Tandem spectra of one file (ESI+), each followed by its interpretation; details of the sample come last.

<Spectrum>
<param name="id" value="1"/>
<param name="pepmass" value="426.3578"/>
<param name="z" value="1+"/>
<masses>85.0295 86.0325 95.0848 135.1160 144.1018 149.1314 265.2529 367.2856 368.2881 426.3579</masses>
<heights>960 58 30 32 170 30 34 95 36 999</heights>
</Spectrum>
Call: CAR 18:1, C25H47NO4, [M+H]+; acylcarnitine by its class-specific fragments. Double-bond position and branching are not determined. Retention time: 6.8 min.
Peak assignments: 85.0295 C4H5O2+; 144.1018 C7H14NO2+; 367.2856 C22H39O4+ loss of C3H9N

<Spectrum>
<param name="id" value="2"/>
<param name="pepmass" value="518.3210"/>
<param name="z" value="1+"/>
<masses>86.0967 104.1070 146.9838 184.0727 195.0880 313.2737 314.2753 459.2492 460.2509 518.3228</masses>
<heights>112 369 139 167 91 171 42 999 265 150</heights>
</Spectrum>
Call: C24H50NO7P, [M+Na]+: LPC 16:0 or an isomer (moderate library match). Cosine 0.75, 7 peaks. Retention time: 6.5 min.
Peak assignments: 86.0967 C5H12N+; 104.1070 C5H14NO+; 146.9838 C4H4O4P+; 313.2737 C19H37O3+; 459.2492 C21H41NaO7P+ loss of C3H9N; 518.3228 C24H50NNaO7P+ precursor

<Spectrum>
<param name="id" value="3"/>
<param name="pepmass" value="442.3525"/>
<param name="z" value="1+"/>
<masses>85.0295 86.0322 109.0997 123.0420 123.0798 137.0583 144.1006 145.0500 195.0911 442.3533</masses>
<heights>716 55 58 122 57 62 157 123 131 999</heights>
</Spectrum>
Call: acylcarnitine; CAR 18:1;O; C25H47NO5; [M+H]+. Retention time: 6.2 min.
Peak assignments: 123.0798 C8H11O+; 145.0500 C6H9O4+; 442.3533 C25H48NO5+ precursor

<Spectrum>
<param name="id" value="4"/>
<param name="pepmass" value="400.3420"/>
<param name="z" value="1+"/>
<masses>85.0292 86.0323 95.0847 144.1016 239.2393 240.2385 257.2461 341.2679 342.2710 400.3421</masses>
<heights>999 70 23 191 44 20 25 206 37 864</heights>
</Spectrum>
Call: Fragments are those of a acylcarnitine. Mass fits CAR 16:0, C23H45NO4, as [M+H]+. The spectrum gives chain length, not branching or attachment site. Retention time: 6.7 min.
Peak assignments: 85.0292 C4H5O2+; 144.1016 C7H14NO2+; 341.2679 C20H37O4+ loss of C3H9N; 400.3421 C23H46NO4+ precursor

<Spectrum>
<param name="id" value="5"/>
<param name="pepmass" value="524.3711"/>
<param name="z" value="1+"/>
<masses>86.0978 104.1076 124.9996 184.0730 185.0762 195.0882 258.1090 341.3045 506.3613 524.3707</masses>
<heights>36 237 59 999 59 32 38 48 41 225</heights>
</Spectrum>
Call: Lipid: LPC 18:0 (C26H54NO7P, [M+H]+). Retention time: 6.9 min.
Peak assignments: 104.1076 C5H14NO+; 124.9996 C2H6O4P+; 184.0730 C5H15NO4P+; 341.3045 C21H41O3+ loss of C5H14NO4P; 506.3613 C26H53NO6P+ loss of H2O; 524.3707 C26H55NO7P+ precursor

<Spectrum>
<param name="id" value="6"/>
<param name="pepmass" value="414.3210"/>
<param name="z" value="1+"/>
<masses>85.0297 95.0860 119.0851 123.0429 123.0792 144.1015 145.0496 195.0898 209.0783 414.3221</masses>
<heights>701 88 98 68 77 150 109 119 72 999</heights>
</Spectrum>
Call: Fragments are those of a acylcarnitine. Mass fits CAR 16:1;O, C23H43NO5, as [M+H]+. Retention time: 5.7 min.
Peak assignments: 95.0860 C7H11+; 119.0851 C9H11+; 144.1015 C7H14NO2+; 145.0496 C6H9O4+; 195.0898 C10H13NO3+•; 414.3221 C23H44NO5+ precursor

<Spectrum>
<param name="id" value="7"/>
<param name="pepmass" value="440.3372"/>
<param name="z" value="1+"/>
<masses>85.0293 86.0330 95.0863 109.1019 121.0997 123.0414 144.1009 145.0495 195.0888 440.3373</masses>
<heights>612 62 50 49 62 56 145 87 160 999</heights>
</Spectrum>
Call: [M+H]+ of CAR 18:2;O, C25H45NO5 (rule-based lipid annotation). Retention time: 5.8 min.
Peak assignments: 85.0293 C4H5O2+; 95.0863 C7H11+; 109.1019 C8H13+; 145.0495 C6H9O4+; 195.0888 C10H13NO3+•; 440.3373 C25H46NO5+ precursor

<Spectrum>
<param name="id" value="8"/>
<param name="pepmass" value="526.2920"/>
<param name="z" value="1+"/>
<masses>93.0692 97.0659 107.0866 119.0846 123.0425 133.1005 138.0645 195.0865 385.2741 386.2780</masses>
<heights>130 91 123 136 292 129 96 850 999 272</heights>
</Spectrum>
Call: lysophosphatidylethanolamine; LPE 22:6; C27H44NO7P; [M+H]+. Retention time: 6.1 min.
Peak assignments: 93.0692 C7H9+; 107.0866 C8H11+; 133.1005 C10H13+; 385.2741 C25H37O3+ loss of C2H8NO4P

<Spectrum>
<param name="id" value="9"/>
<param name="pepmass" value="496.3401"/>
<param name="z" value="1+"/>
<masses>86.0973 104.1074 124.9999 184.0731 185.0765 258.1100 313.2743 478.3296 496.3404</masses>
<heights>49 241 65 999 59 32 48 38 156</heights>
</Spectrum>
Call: [M+H]+ of LPC 16:0, C24H50NO7P (rule-based lipid annotation). Retention time: 6.5 min.
Peak assignments: 86.0973 C5H12N+; 104.1074 C5H14NO+; 124.9999 C2H6O4P+; 184.0731 C5H15NO4P+; 313.2743 C19H37O3+ loss of C5H14NO4P; 496.3404 C24H51NO7P+ precursor

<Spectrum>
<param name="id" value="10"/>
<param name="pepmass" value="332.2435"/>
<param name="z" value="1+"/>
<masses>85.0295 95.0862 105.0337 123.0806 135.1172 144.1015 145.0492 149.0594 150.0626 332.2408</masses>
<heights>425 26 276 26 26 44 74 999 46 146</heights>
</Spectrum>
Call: Lipid: CAR 10:0;O (C17H33NO5, [M+H]+). Retention time: 4.2 min.
Peak assignments: 105.0337 C7H5O+; 144.1015 C7H14NO2+ loss of C10H20O3; 145.0492 C6H9O4+ loss of C11H25NO; 149.0594 C9H9O2+ loss of C8H25NO3; 332.2408 C17H34NO5+ precursor

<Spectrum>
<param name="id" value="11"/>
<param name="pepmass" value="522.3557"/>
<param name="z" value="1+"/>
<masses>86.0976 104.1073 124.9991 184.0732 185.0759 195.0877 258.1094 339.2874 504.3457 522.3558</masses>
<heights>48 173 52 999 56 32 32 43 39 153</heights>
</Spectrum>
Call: Level 3: LPC 18:1 | C26H52NO7P | [M+H]+. Retention time: 6.6 min.
Peak assignments: 104.1073 C5H14NO+; 124.9991 C2H6O4P+; 184.0732 C5H15NO4P+; 522.3558 C26H53NO7P+ precursor

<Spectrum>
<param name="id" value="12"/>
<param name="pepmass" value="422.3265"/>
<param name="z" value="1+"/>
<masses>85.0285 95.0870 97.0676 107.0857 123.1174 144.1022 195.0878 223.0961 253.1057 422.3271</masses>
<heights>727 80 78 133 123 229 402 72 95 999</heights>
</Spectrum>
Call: Composition C25H44NO4+; not identified further. Likely class: Fatty Acyls. Confidence 0.92. Retention time: 6.1 min.
Peak assignments: 85.0285 C4H5O2+; 107.0857 C8H11+; 123.1174 C9H15+; 144.1022 C7H14NO2+; 223.0961 C12H15O4+ loss of C13H29N; 422.3271 C25H44NO4+ precursor

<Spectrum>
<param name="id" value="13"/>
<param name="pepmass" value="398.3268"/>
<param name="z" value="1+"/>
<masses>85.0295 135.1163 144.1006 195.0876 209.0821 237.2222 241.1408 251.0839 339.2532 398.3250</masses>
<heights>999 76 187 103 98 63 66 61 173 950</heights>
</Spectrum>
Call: Fragments are those of a acylcarnitine. Mass fits CAR 16:1, C23H43NO4, as [M+H]+. Retention time: 6.3 min.
Peak assignments: 135.1163 C10H15+; 237.2222 C16H29O+ loss of C7H15NO3; 339.2532 C20H35O4+ loss of C3H9N; 398.3250 C23H44NO4+ precursor

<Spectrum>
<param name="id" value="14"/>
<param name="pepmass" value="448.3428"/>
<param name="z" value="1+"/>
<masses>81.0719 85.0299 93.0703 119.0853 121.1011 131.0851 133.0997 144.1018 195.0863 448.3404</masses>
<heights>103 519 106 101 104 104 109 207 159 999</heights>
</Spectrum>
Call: Fragments are those of a acylcarnitine. Mass fits CAR 20:4, C27H45NO4, as [M+H]+. Retention time: 6.5 min.
Peak assignments: 93.0703 C7H9+; 119.0853 C9H11+; 121.1011 C9H13+; 131.0851 C10H11+; 144.1018 C7H14NO2+; 448.3404 C27H46NO4+ precursor

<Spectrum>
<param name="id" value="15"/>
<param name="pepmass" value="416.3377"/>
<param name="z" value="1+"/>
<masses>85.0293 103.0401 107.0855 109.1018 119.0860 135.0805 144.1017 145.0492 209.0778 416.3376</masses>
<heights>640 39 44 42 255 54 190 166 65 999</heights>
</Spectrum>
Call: Fragments are those of a acylcarnitine. Mass fits CAR 16:0;O, C23H45NO5, as [M+H]+. Retention time: 6.0 min.
Peak assignments: 85.0293 C4H5O2+; 103.0401 C4H7O3+; 107.0855 C8H11+; 109.1018 C8H13+; 119.0860 C9H11+; 135.0805 C9H11O+; 144.1017 C7H14NO2+; 145.0492 C6H9O4+; 416.3376 C23H46NO5+ precursor

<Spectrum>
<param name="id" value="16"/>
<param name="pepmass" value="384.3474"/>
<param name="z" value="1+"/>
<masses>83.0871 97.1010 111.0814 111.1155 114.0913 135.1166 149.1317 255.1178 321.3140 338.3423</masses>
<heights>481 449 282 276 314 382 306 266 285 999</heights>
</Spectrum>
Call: Composition C23H46NO3+; not identified further. Confidence 0.98. Retention time: 8.4 min.
Peak assignments: 97.1010 C7H13+; 111.0814 C7H11O+; 114.0913 C6H12NO+; 135.1166 C10H15+; 149.1317 C11H17+; 338.3423 C22H44NO+ loss of CH2O2

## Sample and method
Species: Rattus sp.
Acquired on: maXis
Preparation in this study: C18 reversed-phase UHPLC with Bruker maXis Impact, positive polarity LC-MS/MS.
Material: pelvic floor muscle
Extract: dilution 1X
Dataset: Rat Pelvic Floor Muscles Test Dataset Upload 2
Accession: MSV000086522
